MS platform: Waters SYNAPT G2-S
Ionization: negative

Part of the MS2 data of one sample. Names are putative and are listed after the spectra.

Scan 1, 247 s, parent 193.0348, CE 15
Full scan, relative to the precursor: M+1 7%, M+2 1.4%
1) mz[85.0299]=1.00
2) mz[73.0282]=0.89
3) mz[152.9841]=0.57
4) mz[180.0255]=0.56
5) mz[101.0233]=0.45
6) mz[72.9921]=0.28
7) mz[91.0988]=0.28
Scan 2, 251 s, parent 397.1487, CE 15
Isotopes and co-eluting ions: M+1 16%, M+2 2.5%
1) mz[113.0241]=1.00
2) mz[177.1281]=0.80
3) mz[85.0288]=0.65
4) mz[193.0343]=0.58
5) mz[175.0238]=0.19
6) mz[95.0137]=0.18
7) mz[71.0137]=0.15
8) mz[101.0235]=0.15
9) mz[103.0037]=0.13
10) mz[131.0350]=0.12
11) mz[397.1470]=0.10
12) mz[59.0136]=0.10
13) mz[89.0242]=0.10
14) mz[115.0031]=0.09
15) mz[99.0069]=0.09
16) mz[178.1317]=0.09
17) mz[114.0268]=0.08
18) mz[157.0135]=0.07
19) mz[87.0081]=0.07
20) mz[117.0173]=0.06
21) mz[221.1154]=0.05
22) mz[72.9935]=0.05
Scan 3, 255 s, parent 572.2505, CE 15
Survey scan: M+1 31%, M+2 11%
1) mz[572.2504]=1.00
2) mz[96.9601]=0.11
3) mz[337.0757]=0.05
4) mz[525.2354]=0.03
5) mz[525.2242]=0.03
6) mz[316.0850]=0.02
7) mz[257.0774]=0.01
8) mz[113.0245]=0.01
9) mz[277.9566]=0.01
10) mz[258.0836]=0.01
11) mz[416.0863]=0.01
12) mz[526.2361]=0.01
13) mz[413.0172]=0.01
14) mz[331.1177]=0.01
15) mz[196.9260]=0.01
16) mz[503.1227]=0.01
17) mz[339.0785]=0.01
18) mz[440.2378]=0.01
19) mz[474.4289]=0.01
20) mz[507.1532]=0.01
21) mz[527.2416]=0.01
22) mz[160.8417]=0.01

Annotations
1 (193.0348): Likely formula C6H10O7 ([M-H]-, ion C6H9O7-).
Fragment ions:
  101.0233 C4H5O3- (loss of C2H4O4)
  85.0299 C4H5O2-
  73.0282 C3H5O2-
  72.9921 C2HO3-
Chance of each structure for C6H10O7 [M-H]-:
  Glucuronic acid, O=C(O)C1OC(O)C(O)C(O)C1O (34%)
  2,3,5-trihydroxy-3-(hydroxymethyl)-4-oxopentanoic acid, O=C(O)C(O)C(O)(CO)C(=O)CO (6%)
  3,3,4,4,5-pentahydroxyoxepan-2-one, O=C1OCCC(O)C(O)(O)C1(O)O (5%)
  not listed (55%)
2 (397.1487): Likely formula C19H26O9 ([M-H]-, ion C19H25O9-).
Fragment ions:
  397.1470 precursor
  193.0343 C6H9O7-
  177.1281 C12H17O-
  175.0238 C6H7O6-
  157.0135 C6H5O5-
  131.0350 C5H7O4-
  115.0031 C4H3O4-
  113.0241 C5H5O3-
  103.0037 C3H3O4-
  101.0235 C4H5O3-
  95.0137 C5H3O2-
  89.0242 C3H5O3-
  87.0081 C3H3O3-
  85.0288 C4H5O2-
  72.9935 C2HO3-
  71.0137 C3H3O2-
  59.0136 C2H3O2-
Chance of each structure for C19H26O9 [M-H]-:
  COc1ccc(CC(OC2OC(C(=O)O)C(O)C(O)C2O)C(=O)C(C)C)cc1 (6%)
  CC(C(=O)OC1OC(C(=O)O)C(O)C(O)C1O)c1ccc(C(O)C(C)C)cc1 (in silico) (5%)
  not listed (89%)
3 (572.2505): Unassigned.
